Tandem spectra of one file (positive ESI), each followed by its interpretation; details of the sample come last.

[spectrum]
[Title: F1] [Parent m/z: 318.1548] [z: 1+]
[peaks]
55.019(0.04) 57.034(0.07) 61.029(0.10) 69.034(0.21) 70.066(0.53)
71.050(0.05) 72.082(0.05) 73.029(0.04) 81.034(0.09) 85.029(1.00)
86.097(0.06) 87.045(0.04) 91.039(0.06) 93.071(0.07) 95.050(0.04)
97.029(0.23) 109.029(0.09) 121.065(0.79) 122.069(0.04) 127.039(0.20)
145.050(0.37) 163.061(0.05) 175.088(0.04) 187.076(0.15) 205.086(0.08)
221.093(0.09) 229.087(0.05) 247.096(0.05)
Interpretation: Fragment formulas: 145.050 C6H9O4+, 121.065 C8H9O+, 85.029 C4H5O2+. The ion is C14H24NO7+. Estimated probability 1.00. Energy setting: 27.5.

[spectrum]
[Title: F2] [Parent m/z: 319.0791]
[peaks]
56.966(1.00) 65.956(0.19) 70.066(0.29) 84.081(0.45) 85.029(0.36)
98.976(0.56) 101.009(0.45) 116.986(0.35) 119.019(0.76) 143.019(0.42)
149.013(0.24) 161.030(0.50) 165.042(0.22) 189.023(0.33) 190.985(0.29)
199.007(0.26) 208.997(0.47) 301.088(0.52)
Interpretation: No annotation. Energy setting: 27.5.

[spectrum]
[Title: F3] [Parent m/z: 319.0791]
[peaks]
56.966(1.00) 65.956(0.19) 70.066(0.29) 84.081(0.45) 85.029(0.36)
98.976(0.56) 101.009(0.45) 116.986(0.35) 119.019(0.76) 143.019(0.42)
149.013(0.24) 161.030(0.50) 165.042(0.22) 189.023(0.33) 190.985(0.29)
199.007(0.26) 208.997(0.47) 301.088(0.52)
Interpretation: No confident match or formula. Energy setting: 27.5.

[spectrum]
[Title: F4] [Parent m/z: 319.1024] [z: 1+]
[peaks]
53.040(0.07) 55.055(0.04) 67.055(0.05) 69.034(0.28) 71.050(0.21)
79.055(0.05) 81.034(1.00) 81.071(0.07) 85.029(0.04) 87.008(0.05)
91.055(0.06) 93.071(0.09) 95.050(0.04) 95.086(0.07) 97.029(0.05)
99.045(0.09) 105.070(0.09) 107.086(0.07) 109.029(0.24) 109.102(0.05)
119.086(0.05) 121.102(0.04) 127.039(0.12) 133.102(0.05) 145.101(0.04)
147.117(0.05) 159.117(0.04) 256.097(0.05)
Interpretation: Fragments: 81.034 C5H5O+, 69.034 C4H5O+. The ion is C13H19O9+. Estimated probability 0.96. Energy setting: 27.5.

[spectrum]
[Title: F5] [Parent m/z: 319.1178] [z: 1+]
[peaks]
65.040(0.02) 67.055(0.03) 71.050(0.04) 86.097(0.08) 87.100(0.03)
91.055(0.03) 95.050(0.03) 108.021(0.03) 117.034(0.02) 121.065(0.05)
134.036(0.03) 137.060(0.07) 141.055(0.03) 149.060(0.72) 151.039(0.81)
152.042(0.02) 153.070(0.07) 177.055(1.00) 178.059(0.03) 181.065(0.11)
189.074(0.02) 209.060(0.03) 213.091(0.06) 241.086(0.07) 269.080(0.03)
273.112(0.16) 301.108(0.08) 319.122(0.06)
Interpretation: Fragment formulas: 177.055 C10H9O3+, 151.039 C8H7O3+. Likely formula C17H18O6 ([M+H]+, ion C17H19O6+). Estimated probability 0.97. Energy setting: 27.5.
Candidates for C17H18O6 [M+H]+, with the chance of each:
- COc1cc(C(=O)C(CO)c2ccc(O)c(OC)c2)ccc1O 41%
- Erone, COc1cc(C(=O)C(CO)Oc2ccccc2OC)ccc1O 18%
- COc1ccc(C(=O)C(O)Cc2ccc(O)c(OC)c2)c(O)c1 7%
- COc1ccc(O)c(C(=O)C(CO)c2ccc(OC)c(O)c2)c1 4%
- something else 30%

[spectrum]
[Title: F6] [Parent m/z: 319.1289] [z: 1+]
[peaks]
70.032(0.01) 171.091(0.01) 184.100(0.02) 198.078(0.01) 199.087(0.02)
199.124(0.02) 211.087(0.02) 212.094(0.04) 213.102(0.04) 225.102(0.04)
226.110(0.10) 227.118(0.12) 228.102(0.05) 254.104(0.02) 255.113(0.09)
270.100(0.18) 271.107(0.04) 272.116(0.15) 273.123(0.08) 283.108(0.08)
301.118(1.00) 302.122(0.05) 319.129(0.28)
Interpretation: Fragments: 301.118 C16H17N2O4+, 227.118 C14H15N2O+. Likely formula C16H18N2O5 ([M+H]+, ion C16H19N2O5+). Estimated probability 0.81. Energy setting: 27.5.

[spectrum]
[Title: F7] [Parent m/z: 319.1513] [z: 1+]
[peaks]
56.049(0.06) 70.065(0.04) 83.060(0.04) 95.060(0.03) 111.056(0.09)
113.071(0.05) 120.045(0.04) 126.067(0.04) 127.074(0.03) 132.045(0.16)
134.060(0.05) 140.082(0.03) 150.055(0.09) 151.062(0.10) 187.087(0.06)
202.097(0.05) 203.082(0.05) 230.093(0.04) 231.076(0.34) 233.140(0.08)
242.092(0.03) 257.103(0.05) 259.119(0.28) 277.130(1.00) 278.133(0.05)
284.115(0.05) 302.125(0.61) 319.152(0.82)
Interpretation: Best formula C14H18N6O3 as [M+H]+; not identified further. Energy setting: 27.5.

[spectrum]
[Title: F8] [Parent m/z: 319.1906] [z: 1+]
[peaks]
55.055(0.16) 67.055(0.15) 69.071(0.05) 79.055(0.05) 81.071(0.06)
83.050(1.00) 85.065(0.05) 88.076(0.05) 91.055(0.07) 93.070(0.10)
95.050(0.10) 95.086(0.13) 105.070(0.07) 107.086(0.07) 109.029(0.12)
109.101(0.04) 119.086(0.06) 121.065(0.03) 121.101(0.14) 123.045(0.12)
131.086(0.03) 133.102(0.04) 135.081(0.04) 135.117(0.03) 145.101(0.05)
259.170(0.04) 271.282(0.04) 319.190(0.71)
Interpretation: Fragments: 83.050 C5H7O+, 67.055 C5H7+, 55.055 C4H7+. The ion is C19H27O4+. Estimated probability 0.97. Energy setting: 27.5.

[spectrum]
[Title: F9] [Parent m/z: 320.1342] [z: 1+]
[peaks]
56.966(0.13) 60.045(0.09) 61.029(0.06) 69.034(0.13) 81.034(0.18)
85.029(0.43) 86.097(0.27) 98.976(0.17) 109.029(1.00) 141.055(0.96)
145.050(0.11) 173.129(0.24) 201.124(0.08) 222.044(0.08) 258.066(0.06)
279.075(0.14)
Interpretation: The ion is C13H22NO8+. Class: Organooxygen compounds. Estimated probability 1.00. Energy setting: 27.5.

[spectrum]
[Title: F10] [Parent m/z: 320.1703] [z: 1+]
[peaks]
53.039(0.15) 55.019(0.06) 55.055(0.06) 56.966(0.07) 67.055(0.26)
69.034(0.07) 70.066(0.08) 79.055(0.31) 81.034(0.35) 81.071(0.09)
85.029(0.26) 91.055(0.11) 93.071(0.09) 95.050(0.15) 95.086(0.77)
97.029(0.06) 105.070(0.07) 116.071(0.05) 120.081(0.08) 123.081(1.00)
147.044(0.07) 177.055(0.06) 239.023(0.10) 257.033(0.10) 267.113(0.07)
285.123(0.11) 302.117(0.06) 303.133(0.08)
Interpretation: Fragments: 123.081 C8H11O+, 95.086 C7H11+, 85.029 C4H5O2+, 81.034 C5H5O+, 79.055 C6H7+, 67.055 C5H7+. Tentative composition C14H26NO7+. Estimated probability 0.84. Energy setting: 27.5.

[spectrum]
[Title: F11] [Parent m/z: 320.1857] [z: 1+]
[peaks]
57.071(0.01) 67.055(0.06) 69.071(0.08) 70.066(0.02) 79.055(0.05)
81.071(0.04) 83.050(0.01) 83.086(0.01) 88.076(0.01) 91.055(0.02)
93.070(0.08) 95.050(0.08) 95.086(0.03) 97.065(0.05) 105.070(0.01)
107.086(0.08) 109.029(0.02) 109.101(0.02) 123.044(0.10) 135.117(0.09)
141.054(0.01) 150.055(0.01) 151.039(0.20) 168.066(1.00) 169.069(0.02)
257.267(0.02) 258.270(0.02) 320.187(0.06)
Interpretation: Tentative composition C18H26NO4+. Estimated probability 0.65. Energy setting: 27.5.

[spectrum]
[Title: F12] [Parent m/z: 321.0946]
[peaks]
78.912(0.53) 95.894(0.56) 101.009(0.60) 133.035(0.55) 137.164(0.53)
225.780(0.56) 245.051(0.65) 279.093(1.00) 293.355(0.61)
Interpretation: No annotation. Energy setting: 27.5.

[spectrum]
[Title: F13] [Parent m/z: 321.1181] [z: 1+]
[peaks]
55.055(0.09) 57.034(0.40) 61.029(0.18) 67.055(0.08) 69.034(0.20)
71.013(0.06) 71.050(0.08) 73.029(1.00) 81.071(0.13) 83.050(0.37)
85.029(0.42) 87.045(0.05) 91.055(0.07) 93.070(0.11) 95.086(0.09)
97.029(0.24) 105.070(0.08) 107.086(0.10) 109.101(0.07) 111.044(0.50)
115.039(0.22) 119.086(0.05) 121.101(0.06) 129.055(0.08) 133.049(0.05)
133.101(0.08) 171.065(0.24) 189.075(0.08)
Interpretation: Fragment formulas: 111.044 C6H7O2+, 97.029 C5H5O2+, 85.029 C4H5O2+, 83.050 C5H7O+, 73.029 C3H5O2+, 57.034 C3H5O+. The ion is C13H21O9+. Estimated probability 0.95. Energy setting: 27.5.

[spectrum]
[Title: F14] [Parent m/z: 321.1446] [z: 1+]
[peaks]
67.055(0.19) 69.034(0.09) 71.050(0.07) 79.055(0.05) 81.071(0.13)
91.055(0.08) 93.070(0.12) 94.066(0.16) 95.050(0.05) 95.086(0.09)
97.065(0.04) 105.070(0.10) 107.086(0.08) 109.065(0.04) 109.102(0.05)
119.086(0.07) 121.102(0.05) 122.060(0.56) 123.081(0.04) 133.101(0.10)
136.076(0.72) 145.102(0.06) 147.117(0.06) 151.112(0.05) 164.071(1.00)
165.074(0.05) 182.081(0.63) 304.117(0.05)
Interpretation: Assigned ions: 164.071 C9H10NO2+, 136.076 C8H10NO+. The ion is C16H21N2O5+. Estimated probability 0.98. Energy setting: 27.5.

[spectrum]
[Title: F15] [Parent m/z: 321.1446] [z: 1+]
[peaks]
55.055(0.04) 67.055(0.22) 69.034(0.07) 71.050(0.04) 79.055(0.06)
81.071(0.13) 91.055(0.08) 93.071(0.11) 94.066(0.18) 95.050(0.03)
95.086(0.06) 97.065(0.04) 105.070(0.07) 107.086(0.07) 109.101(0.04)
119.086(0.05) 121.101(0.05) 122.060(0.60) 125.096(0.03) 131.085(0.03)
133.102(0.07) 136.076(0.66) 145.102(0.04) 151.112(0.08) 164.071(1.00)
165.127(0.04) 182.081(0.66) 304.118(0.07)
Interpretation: Assigned ions: 182.081 C9H12NO3+, 164.071 C9H10NO2+, 136.076 C8H10NO+, 122.060 C7H8NO+, 94.066 C6H8N+, 67.055 C5H7+. The ion is C16H21N2O5+. Estimated probability 0.98. Energy setting: 27.5.

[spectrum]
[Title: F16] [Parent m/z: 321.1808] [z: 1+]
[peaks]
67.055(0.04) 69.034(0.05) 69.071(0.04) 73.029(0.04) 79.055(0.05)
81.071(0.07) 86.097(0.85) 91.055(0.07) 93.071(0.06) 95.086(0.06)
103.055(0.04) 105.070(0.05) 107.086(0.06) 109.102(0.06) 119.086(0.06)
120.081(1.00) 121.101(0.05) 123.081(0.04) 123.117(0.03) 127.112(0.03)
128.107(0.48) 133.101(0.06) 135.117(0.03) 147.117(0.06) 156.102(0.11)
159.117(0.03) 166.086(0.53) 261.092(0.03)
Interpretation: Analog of 2-pentanamido-3-phenylpropanoic acid (CCCCC(=O)NC(Cc1ccccc1)C(=O)O); mass difference +71.0371, +C3H5NO. Ion C17H25N2O4+, neutral C17H24N2O4. The formula is firmer than the structure. Energy setting: 27.5.

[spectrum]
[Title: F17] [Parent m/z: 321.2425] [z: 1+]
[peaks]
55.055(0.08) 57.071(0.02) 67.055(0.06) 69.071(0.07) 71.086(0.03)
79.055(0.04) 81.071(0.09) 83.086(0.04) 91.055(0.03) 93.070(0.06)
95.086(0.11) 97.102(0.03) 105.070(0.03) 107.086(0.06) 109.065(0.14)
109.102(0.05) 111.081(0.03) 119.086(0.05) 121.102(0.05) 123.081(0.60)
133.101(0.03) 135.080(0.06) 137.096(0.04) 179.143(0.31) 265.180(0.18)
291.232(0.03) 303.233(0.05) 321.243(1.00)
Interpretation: Main product ions: 265.180 C16H25O3+, 179.143 C12H19O+, 123.081 C8H11O+, 109.065 C7H9O+, 95.086 C7H11+, 81.071 C6H9+. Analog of FA 18:4; mass difference +44.0262, +C2H4O. So [M+H]+ of C20H32O3. The scaffold is a hypothesis. Energy setting: 27.5.

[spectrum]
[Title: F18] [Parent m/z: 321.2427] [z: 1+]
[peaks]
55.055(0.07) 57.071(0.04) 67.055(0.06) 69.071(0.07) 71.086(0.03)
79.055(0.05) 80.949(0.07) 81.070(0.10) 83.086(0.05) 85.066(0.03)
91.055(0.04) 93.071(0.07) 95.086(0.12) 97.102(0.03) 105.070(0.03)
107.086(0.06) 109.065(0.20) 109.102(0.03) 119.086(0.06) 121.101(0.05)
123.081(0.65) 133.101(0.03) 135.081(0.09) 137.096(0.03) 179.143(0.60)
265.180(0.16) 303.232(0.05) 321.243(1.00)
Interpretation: Peaks explained: 179.143 C12H19O+, 123.081 C8H11O+. The ion is C20H33O3+. Estimated probability 1.00. Energy setting: 27.5.

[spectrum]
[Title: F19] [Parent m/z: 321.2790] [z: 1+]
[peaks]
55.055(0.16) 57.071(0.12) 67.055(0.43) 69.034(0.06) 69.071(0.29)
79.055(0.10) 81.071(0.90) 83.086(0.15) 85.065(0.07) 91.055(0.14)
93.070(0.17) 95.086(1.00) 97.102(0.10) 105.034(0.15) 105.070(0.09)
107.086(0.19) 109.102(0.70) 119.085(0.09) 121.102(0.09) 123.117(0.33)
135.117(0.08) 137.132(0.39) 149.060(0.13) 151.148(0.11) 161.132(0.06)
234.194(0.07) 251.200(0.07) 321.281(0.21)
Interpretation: Main product ions: 109.102 C8H13+, 95.086 C7H11+, 81.071 C6H9+. The ion is C21H37O2+. Estimated probability 1.00. Energy setting: 27.5.

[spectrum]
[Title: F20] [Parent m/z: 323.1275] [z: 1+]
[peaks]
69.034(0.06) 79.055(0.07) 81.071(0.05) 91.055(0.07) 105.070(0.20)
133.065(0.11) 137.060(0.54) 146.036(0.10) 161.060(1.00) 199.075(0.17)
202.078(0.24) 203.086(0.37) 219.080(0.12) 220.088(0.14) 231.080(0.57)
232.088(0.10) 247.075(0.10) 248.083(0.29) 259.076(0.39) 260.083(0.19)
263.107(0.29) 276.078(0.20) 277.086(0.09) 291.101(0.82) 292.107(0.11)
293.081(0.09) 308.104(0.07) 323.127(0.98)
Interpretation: Main product ions: 291.101 C19H15O3+, 231.080 C17H11O+, 161.060 C10H9O2+. The ion is C20H19O4+. Estimated probability 1.00. Energy setting: 27.5.

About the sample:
Organism listed for the study: Platycodon grandiflorus
Acquired on: Q Exactive
Project: Reference metabolome of Platycodon grandiflorus, several tissues, redundant spectra removed
